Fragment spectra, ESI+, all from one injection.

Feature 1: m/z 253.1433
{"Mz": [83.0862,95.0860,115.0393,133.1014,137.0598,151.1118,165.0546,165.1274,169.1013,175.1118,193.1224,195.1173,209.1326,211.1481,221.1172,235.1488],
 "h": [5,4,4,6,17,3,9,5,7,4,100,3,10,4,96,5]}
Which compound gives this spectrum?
Likely formula C14H20O4 ([M+H]+, ion C14H21O4+). Eluted at 10.5 min.
Structure candidates for C14H20O4 [M+H]+, most likely first: COC(=O)CCC(=O)C1=C(C)C(=O)CCC1(C)C (in silico) (9%); COC(=O)C1(C)CC2C(=O)CC1(C)C(=O)C2(C)C (7%); none of these (84%)
Peak formulas, by exact mass: 83.0862 C6H11+; 115.0393 C5H7O3+; 133.1014 C10H13+; 137.0598 C8H9O2+; 165.0546 C9H9O3+ loss of C5H12O; 165.1274 C11H17O+ loss of C3H4O3; 169.1013 C13H13+ loss of CH8O4; 193.1224 C12H17O2+ loss of C2H4O2; 221.1172 C13H17O3+ loss of CH4O

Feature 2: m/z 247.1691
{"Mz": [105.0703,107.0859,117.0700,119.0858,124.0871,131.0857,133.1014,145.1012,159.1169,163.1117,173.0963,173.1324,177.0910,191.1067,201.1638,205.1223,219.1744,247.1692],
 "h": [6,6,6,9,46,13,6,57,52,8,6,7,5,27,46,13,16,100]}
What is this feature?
The ion is C16H23O2+. Eluted at 10.3 min.
Peak formulas, by exact mass: 105.0703 C8H9+; 107.0859 C8H11+; 117.0700 C9H9+; 119.0858 C9H11+; 131.0857 C10H11+; 133.1014 C10H13+; 145.1012 C11H13+; 159.1169 C12H15+ loss of C4H8O2; 163.1117 C11H15O+ loss of C5H8O; 173.0963 C12H13O+ loss of C4H10O; 173.1324 C13H17+ loss of C3H6O2; 177.0910 C11H13O2+ loss of C5H10; 191.1067 C12H15O2+ loss of C4H8; 201.1638 C15H21+ loss of CH2O2; 205.1223 C13H17O2+ loss of C3H6; 219.1744 C15H23O+ loss of CO; 247.1692 C16H23O2+ precursor

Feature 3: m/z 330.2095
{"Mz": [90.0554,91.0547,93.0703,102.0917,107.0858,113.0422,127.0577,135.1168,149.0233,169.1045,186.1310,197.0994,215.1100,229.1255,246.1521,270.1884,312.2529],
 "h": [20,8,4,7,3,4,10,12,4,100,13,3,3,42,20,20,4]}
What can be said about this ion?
Likely formula C17H31NO3S ([M+H]+, ion C17H32NO3S+). Class: Carboxylic acids and derivatives. Eluted at 10.5 min.
Peak formulas, by exact mass: 90.0554 C3H8NO2+; 91.0547 C7H7+; 93.0703 C7H9+; 102.0917 C5H12NO+; 127.0577 C7H11S+; 135.1168 C10H15+; 169.1045 C10H17S+; 186.1310 C10H20NS+; 229.1255 C12H21O2S+; 246.1521 C12H24NO2S+ loss of C5H8O

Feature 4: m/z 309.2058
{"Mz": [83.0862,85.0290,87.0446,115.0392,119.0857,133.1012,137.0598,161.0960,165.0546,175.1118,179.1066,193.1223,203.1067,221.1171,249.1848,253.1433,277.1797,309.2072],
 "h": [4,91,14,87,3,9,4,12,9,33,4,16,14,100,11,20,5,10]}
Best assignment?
Likely formula C18H28O4 ([M+H]+, ion C18H29O4+). Eluted at 10.3 min.
Peak formulas, by exact mass: 85.0290 C4H5O2+; 87.0446 C4H7O2+; 115.0392 C5H7O3+; 133.1012 C10H13+; 137.0598 C8H9O2+; 161.0960 C11H13O+; 165.0546 C9H9O3+; 175.1118 C12H15O+; 179.1066 C11H15O2+; 193.1223 C12H17O2+; 221.1171 C13H17O3+ loss of C5H12O; 249.1848 C16H25O2+ loss of C2H4O2; 253.1433 C14H21O4+ loss of C4H8; 277.1797 C17H25O3+ loss of CH4O; 309.2072 C18H29O4+ precursor

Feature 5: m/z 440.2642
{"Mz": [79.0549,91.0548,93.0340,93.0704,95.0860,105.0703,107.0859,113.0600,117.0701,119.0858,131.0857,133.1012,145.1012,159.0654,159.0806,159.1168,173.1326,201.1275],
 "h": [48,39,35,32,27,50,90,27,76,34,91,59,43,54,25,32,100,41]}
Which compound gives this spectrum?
Likely formula C23H34O7 ([M+NH4]+, ion C23H38NO7+). Eluted at 10.6 min.
Peak formulas, by exact mass: 79.0549 C6H7+; 91.0548 C7H7+; 93.0340 C6H5O+; 93.0704 C7H9+; 95.0860 C7H11+; 105.0703 C8H9+; 107.0859 C8H11+; 113.0600 C6H9O2+; 117.0701 C9H9+; 119.0858 C9H11+; 131.0857 C10H11+; 133.1012 C10H13+; 145.1012 C11H13+; 159.0654 C7H11O4+; 159.0806 C11H11O+; 159.1168 C12H15+; 173.1326 C13H17+; 201.1275 C14H17O+

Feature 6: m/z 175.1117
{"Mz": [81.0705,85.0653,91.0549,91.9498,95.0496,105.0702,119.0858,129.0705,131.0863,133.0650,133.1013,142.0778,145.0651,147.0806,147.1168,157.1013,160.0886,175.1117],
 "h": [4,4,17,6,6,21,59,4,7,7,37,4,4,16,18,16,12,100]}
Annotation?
The ion is C12H15O+. Eluted at 10.4 min.
Peak formulas, by exact mass: 81.0705 C6H9+ loss of C6H6O; 85.0653 C5H9O+ loss of C7H6; 91.0549 C7H7+ loss of C5H8O; 95.0496 C6H7O+ loss of C6H8; 105.0702 C8H9+ loss of C4H6O; 119.0858 C9H11+ loss of C3H4O; 129.0705 C10H9+ loss of C2H6O; 131.0863 C10H11+ loss of C2H4O; 133.0650 C9H9O+ loss of C3H6; 133.1013 C10H13+ loss of C2H2O; 145.0651 C10H9O+ loss of C2H6; 147.0806 C10H11O+ loss of C2H4; 147.1168 C11H15+ loss of CO; 157.1013 C12H13+ loss of H2O; 160.0886 C11H12O+•; 175.1117 C12H15O+ precursor

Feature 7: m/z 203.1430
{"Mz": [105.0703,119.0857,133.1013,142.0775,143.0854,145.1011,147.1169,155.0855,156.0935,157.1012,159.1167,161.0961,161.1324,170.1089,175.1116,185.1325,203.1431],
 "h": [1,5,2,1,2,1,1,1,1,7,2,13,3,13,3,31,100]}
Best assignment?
Likely formula C14H18O ([M+H]+, ion C14H19O+). Eluted at 10.4 min.
Peak formulas, by exact mass: 105.0703 C8H9+ loss of C6H10O; 119.0857 C9H11+ loss of C5H8O; 133.1013 C10H13+ loss of C4H6O; 143.0854 C11H11+ loss of C3H8O; 145.1011 C11H13+ loss of C3H6O; 157.1012 C12H13+ loss of C2H6O; 159.1167 C12H15+ loss of C2H4O; 161.0961 C11H13O+ loss of C3H6; 161.1324 C12H17+ loss of C2H2O; 170.1089 C13H14+•; 175.1116 C12H15O+ loss of C2H4; 185.1325 C14H17+ loss of H2O; 203.1431 C14H19O+ precursor

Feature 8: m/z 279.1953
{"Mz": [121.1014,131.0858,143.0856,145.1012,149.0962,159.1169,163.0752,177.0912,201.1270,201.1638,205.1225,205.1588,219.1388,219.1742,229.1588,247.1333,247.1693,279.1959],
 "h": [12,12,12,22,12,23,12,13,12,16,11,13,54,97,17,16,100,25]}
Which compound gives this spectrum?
The ion is C17H27O3+. Eluted at 10.3 min.
Peak formulas, by exact mass: 121.1014 C9H13+; 131.0858 C10H11+; 143.0856 C11H11+; 145.1012 C11H13+; 149.0962 C10H13O+; 159.1169 C12H15+; 163.0752 C10H11O2+; 177.0912 C11H13O2+; 201.1638 C15H21+ loss of C2H6O3; 205.1225 C13H17O2+ loss of C4H10O; 205.1588 C14H21O+ loss of C3H6O2; 219.1388 C14H19O2+ loss of C3H8O; 219.1742 C15H23O+ loss of C2H4O2; 229.1588 C16H21O+ loss of CH6O2; 247.1693 C16H23O2+ loss of CH4O; 279.1959 C17H27O3+ precursor

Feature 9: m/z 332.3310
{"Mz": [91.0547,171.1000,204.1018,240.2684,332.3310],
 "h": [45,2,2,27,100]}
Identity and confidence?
[M]+ of C23H42N: Benzyl-dimethyl-tetradecylammonium, CCCCCCCCCCCCCC[N+](C)(C)Cc1ccccc1, or an isomer much like it. Class: Benzene and substituted derivatives. Eluted at 10.4 min.
Structure candidates for C23H42N [M]+, most likely first: Benzyl-dimethyl-tetradecylammonium, CCCCCCCCCCCCCC[N+](C)(C)Cc1ccccc1 (98%); none of these (2%)
Peak formulas, by exact mass: 91.0547 C7H7+; 240.2684 C16H34N+ loss of C7H8; 332.3310 C23H42N+ precursor

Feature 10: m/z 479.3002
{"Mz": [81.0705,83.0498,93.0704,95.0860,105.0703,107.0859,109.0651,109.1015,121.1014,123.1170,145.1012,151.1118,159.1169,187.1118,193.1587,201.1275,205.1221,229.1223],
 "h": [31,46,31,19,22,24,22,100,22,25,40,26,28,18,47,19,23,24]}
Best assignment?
The ion is C27H43O7+. Eluted at 10.3 min.
Peak formulas, by exact mass: 81.0705 C6H9+; 83.0498 C5H7O+; 93.0704 C7H9+; 95.0860 C7H11+; 105.0703 C8H9+; 107.0859 C8H11+; 109.0651 C7H9O+; 109.1015 C8H13+; 121.1014 C9H13+; 123.1170 C9H15+; 145.1012 C11H13+; 151.1118 C10H15O+; 159.1169 C12H15+; 187.1118 C13H15O+; 193.1587 C13H21O+; 201.1275 C14H17O+; 205.1221 C13H17O2+; 229.1223 C15H17O2+

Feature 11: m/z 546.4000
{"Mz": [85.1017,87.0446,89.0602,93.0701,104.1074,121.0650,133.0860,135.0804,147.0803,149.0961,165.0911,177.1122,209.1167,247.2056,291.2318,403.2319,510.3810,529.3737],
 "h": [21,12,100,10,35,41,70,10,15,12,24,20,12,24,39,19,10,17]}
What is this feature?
The ion is C29H56NO8+. Class: Benzene and substituted derivatives. Eluted at 10.7 min.
Peak formulas, by exact mass: 85.1017 C6H13+; 87.0446 C4H7O2+; 93.0701 C7H9+; 121.0650 C8H9O+; 135.0804 C9H11O+; 147.0803 C10H11O+; 149.0961 C10H13O+; 165.0911 C10H13O2+; 247.2056 C17H27O+; 291.2318 C19H31O2+; 510.3810 C29H52NO6+ loss of 2 H2O; 529.3737 C29H53O8+ loss of NH3

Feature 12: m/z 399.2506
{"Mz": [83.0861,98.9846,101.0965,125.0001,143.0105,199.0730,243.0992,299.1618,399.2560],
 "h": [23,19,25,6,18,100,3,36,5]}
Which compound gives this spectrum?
Tri(butoxyethyl)phosphate, C18H39O7P, [M+H]+, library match (level 2). SMILES CCCCOCCOP(=O)(OCCOCCCC)OCCOCCCC. (Organic phosphoric acids and derivatives). Eluted at 10.4 min.
Peak formulas, by exact mass: 83.0861 C6H11+; 98.9846 H4O4P+; 101.0965 C6H13O+; 125.0001 C2H6O4P+; 143.0105 C2H8O5P+; 199.0730 C6H16O5P+; 243.0992 C8H20O6P+; 299.1618 C12H28O6P+; 399.2560 C18H40O7P+ precursor

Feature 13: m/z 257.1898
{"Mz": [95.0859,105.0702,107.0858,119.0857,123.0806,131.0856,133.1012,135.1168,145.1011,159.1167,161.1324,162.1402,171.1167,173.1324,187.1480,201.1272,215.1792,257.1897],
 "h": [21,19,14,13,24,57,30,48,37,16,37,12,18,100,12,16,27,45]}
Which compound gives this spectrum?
The ion is C18H25O+. Eluted at 10.7 min.
Peak formulas, by exact mass: 95.0859 C7H11+; 105.0702 C8H9+; 107.0858 C8H11+; 119.0857 C9H11+; 123.0806 C8H11O+; 131.0856 C10H11+; 133.1012 C10H13+; 135.1168 C10H15+; 145.1011 C11H13+; 159.1167 C12H15+ loss of C6H10O; 161.1324 C12H17+ loss of C6H8O; 162.1402 C12H18+•; 171.1167 C13H15+ loss of C5H10O; 173.1324 C13H17+ loss of C5H8O; 187.1480 C14H19+ loss of C4H6O; 201.1272 C14H17O+ loss of C4H8; 215.1792 C16H23+ loss of C2H2O; 257.1897 C18H25O+ precursor

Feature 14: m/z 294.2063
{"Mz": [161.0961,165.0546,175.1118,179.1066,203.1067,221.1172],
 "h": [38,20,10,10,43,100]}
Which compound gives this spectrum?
The ion is C17H28NO3+. Class: Benzene and substituted derivatives. Eluted at 10.4 min.
Peak formulas, by exact mass: 161.0961 C11H13O+; 165.0546 C9H9O3+; 175.1118 C12H15O+; 179.1066 C11H15O2+; 221.1172 C13H17O3+ loss of C4H11N

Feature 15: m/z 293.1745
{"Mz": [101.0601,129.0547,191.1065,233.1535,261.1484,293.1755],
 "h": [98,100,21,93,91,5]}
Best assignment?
Likely formula C17H24O4 ([M+H]+, ion C17H25O4+). Eluted at 10.6 min.
Structure candidates for C17H24O4 [M+H]+, most likely first: COC(=O)CCCC(=O)c1cc(C(C)C)c(OC)cc1C (11%); methyl 5-(4-ethoxy-2,3,6-trimethylphenyl)-5-oxopentanoate, CCOc1cc(C)c(C(=O)CCCC(=O)OC)c(C)c1C (6%); none of these (83%)
Peak formulas, by exact mass: 101.0601 C5H9O2+; 129.0547 C6H9O3+; 191.1065 C12H15O2+; 233.1535 C15H21O2+ loss of C2H4O2; 261.1484 C16H21O3+ loss of CH4O; 293.1755 C17H25O4+ precursor

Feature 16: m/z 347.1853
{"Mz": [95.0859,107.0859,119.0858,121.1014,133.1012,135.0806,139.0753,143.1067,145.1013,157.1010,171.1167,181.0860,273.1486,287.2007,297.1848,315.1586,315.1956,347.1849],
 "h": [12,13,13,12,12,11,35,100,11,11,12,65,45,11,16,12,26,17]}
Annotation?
The ion is C20H27O5+. Eluted at 10.4 min.
Peak formulas, by exact mass: 95.0859 C7H11+; 107.0859 C8H11+; 119.0858 C9H11+; 121.1014 C9H13+; 133.1012 C10H13+; 135.0806 C9H11O+; 139.0753 C8H11O2+; 143.1067 C8H15O2+; 145.1013 C11H13+; 157.1010 C12H13+; 171.1167 C13H15+; 181.0860 C10H13O3+; 273.1486 C17H21O3+ loss of C3H6O2; 347.1849 C20H27O5+ precursor

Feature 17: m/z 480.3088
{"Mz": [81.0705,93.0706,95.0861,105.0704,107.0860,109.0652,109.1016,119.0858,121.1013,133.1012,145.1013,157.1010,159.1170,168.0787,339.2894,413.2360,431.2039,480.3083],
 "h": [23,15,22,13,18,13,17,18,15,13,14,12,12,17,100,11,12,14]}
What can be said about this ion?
[M+H]+ of LPE 18:1, C23H46NO7P (rule-based lipid annotation). The chain is known only by its carbons and double bonds. Eluted at 10.3 min.
Peak formulas, by exact mass: 81.0705 C6H9+; 93.0706 C7H9+; 95.0861 C7H11+; 105.0704 C8H9+; 107.0860 C8H11+; 109.0652 C7H9O+; 109.1016 C8H13+; 119.0858 C9H11+; 121.1013 C9H13+; 133.1012 C10H13+; 145.1013 C11H13+; 157.1010 C12H13+; 159.1170 C12H15+; 168.0787 C5H15NO3P+; 339.2894 C21H39O3+; 480.3083 C23H47NO7P+ precursor

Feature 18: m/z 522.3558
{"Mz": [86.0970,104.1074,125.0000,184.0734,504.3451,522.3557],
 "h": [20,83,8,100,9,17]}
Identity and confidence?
Lipid: LPC 18:1 (C26H52NO7P, [M+H]+). The chain is known only by its carbons and double bonds. Eluted at 10.4 min.
Peak formulas, by exact mass: 86.0970 C5H12N+; 104.1074 C5H14NO+; 125.0000 C2H6O4P+; 184.0734 C5H15NO4P+; 504.3451 C26H51NO6P+ loss of H2O; 522.3557 C26H53NO7P+ precursor

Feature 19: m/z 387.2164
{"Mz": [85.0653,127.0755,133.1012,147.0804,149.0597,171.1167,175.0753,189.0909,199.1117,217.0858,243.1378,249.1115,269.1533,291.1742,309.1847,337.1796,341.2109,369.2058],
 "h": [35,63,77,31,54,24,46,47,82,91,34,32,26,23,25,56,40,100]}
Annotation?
The ion is C23H31O5+. Eluted at 10.6 min.
Peak formulas, by exact mass: 85.0653 C5H9O+; 127.0755 C7H11O2+; 133.1012 C10H13+; 147.0804 C10H11O+; 149.0597 C9H9O2+; 171.1167 C13H15+; 175.0753 C11H11O2+; 189.0909 C12H13O2+; 199.1117 C14H15O+; 217.0858 C13H13O3+; 243.1378 C16H19O2+; 291.1742 C21H23O+ loss of C2H8O4; 341.2109 C22H29O3+ loss of CH2O2; 369.2058 C23H29O4+ loss of H2O

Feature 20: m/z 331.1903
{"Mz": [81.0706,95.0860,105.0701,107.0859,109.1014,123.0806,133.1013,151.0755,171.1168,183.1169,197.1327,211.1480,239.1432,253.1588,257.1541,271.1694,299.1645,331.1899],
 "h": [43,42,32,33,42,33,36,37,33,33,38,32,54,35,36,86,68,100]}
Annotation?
The ion is C20H27O4+. Eluted at 10.4 min.
Peak formulas, by exact mass: 81.0706 C6H9+; 95.0860 C7H11+; 105.0701 C8H9+; 107.0859 C8H11+; 109.1014 C8H13+; 123.0806 C8H11O+; 133.1013 C10H13+; 151.0755 C9H11O2+; 171.1168 C13H15+; 183.1169 C14H15+; 197.1327 C15H17+; 211.1480 C16H19+; 239.1432 C17H19O+ loss of C3H8O3; 253.1588 C18H21O+ loss of C2H6O3; 257.1541 C17H21O2+ loss of C3H6O2; 271.1694 C18H23O2+ loss of C2H4O2; 299.1645 C19H23O3+ loss of CH4O; 331.1899 C20H27O4+ precursor

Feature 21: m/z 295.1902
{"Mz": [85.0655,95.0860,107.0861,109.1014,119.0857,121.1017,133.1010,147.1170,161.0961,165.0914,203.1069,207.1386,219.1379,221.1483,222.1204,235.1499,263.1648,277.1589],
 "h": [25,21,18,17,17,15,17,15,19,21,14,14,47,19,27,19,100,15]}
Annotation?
Likely formula C17H26O4 ([M+H]+, ion C17H27O4+). Eluted at 10.5 min.
Peak formulas, by exact mass: 85.0655 C5H9O+; 95.0860 C7H11+; 107.0861 C8H11+; 109.1014 C8H13+; 119.0857 C9H11+; 121.1017 C9H13+; 133.1010 C10H13+; 147.1170 C11H15+; 161.0961 C11H13O+; 165.0914 C10H13O2+; 207.1386 C13H19O2+ loss of C4H8O2; 219.1379 C14H19O2+ loss of C3H8O2; 263.1648 C16H23O3+ loss of CH4O

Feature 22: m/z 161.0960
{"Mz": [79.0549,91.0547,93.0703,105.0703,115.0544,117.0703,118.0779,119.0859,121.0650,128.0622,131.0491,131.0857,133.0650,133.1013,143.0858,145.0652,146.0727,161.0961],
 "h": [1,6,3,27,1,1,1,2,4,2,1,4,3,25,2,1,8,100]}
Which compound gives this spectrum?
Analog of 4-Phenyl-3-buten-2-one (CC(=O)C=Cc1ccccc1); mass difference +14.0157, +CH2. Ion C11H13O+, neutral C11H12O. Probably one more CH2 (methylated form or homolog); the site is not known. Eluted at 10.3 min.
Peak formulas, by exact mass: 79.0549 C6H7+ loss of C5H6O; 91.0547 C7H7+ loss of C4H6O; 93.0703 C7H9+ loss of C4H4O; 105.0703 C8H9+ loss of C3H4O; 115.0544 C9H7+ loss of C2H6O; 117.0703 C9H9+ loss of C2H4O; 119.0859 C9H11+ loss of C2H2O; 121.0650 C8H9O+ loss of C3H4; 131.0491 C9H7O+ loss of C2H6; 131.0857 C10H11+ loss of CH2O; 133.1013 C10H13+ loss of CO; 143.0858 C11H11+ loss of H2O; 145.0652 C10H9O+ loss of CH4; 146.0727 C10H10O+•; 161.0961 C11H13O+ precursor

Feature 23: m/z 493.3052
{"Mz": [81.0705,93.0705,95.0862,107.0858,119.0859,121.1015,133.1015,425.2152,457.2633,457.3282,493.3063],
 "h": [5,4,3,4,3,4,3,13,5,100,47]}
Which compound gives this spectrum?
No annotation. Eluted at 10.7 min.

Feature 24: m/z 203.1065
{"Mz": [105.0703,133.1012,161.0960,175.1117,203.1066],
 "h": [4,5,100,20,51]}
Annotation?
The ion is C13H15O2+. Eluted at 10.3 min.
Peak formulas, by exact mass: 105.0703 C8H9+ loss of C5H6O2; 133.1012 C10H13+ loss of C3H2O2; 161.0960 C11H13O+ loss of C2H2O; 175.1117 C12H15O+ loss of CO; 203.1066 C13H15O2+ precursor

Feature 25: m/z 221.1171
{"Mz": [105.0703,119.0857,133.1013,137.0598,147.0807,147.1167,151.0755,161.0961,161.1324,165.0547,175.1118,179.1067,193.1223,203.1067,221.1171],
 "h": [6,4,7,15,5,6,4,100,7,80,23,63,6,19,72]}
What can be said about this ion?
The ion is C13H17O3+. Eluted at 10.4 min.
Peak formulas, by exact mass: 105.0703 C8H9+; 119.0857 C9H11+; 133.1013 C10H13+ loss of C3H4O3; 137.0598 C8H9O2+ loss of C5H8O; 147.0807 C10H11O+ loss of C3H6O2; 147.1167 C11H15+ loss of C2H2O3; 161.0961 C11H13O+ loss of C2H4O2; 165.0547 C9H9O3+ loss of C4H8; 175.1118 C12H15O+ loss of CH2O2; 179.1067 C11H15O2+ loss of C2H2O; 193.1223 C12H17O2+ loss of CO; 203.1067 C13H15O2+ loss of H2O; 221.1171 C13H17O3+ precursor

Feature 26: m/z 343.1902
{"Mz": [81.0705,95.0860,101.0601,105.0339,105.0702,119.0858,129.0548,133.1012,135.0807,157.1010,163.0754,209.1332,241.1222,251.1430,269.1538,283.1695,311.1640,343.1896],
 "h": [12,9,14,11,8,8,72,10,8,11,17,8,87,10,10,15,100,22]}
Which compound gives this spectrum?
The ion is C21H27O4+. Eluted at 10.5 min.
Peak formulas, by exact mass: 81.0705 C6H9+; 95.0860 C7H11+; 101.0601 C5H9O2+; 105.0339 C7H5O+; 105.0702 C8H9+; 119.0858 C9H11+; 129.0548 C6H9O3+; 133.1012 C10H13+; 135.0807 C9H11O+; 157.1010 C12H13+; 163.0754 C10H11O2+; 209.1332 C16H17+; 241.1222 C16H17O2+; 251.1430 C18H19O+ loss of C3H8O3; 269.1538 C18H21O2+ loss of C3H6O2; 283.1695 C19H23O2+ loss of C2H4O2; 311.1640 C20H23O3+ loss of CH4O; 343.1896 C21H27O4+ precursor

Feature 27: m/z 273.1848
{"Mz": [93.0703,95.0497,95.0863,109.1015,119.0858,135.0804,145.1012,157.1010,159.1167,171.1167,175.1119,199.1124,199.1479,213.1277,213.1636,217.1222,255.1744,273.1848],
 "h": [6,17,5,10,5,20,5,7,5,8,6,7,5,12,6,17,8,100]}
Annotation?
The ion is C18H25O2+. Eluted at 10.5 min.
Peak formulas, by exact mass: 93.0703 C7H9+; 95.0497 C6H7O+; 95.0863 C7H11+; 109.1015 C8H13+; 119.0858 C9H11+; 135.0804 C9H11O+; 145.1012 C11H13+; 157.1010 C12H13+; 159.1167 C12H15+; 171.1167 C13H15+; 175.1119 C12H15O+ loss of C6H10O; 199.1124 C14H15O+ loss of C4H10O; 199.1479 C15H19+ loss of C3H6O2; 213.1277 C15H17O+ loss of C3H8O; 213.1636 C16H21+ loss of C2H4O2; 217.1222 C14H17O2+ loss of C4H8; 255.1744 C18H23O+ loss of H2O; 273.1848 C18H25O2+ precursor

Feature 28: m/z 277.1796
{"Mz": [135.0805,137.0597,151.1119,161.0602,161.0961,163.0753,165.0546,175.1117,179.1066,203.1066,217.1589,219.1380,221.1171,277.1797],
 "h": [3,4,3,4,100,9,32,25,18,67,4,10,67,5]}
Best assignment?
The ion is C17H25O3+. Eluted at 10.4 min.
Peak formulas, by exact mass: 137.0597 C8H9O2+; 161.0602 C10H9O2+; 161.0961 C11H13O+; 163.0753 C10H11O2+; 165.0546 C9H9O3+; 175.1117 C12H15O+; 179.1066 C11H15O2+ loss of C6H10O; 203.1066 C13H15O2+ loss of C4H10O; 219.1380 C14H19O2+ loss of C3H6O; 221.1171 C13H17O3+ loss of C4H8; 277.1797 C17H25O3+ precursor

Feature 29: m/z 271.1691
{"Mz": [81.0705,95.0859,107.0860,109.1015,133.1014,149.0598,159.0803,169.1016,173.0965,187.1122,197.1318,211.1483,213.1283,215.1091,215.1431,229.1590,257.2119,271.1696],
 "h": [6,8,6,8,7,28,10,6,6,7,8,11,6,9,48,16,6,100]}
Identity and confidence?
The ion is C18H23O2+. Eluted at 10.7 min.
Peak formulas, by exact mass: 81.0705 C6H9+; 95.0859 C7H11+; 107.0860 C8H11+; 109.1015 C8H13+; 133.1014 C10H13+; 149.0598 C9H9O2+; 159.0803 C11H11O+; 169.1016 C13H13+; 173.0965 C12H13O+ loss of C6H10O; 187.1122 C13H15O+ loss of C5H8O; 211.1483 C16H19+ loss of C2H4O2; 213.1283 C15H17O+ loss of C3H6O; 215.1431 C15H19O+ loss of C3H4O; 229.1590 C16H21O+ loss of C2H2O; 271.1696 C18H23O2+ precursor

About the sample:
Source given for the study: environmental samples
Mass spectrometer: Q Exactive
Study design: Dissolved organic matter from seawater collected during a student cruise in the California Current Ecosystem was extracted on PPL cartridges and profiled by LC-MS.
This injection: setting: California Current Ecosystem, open ocean; material: seawater dissolved organic matter; extract: solid-phase extraction, PPL cartridge
Project: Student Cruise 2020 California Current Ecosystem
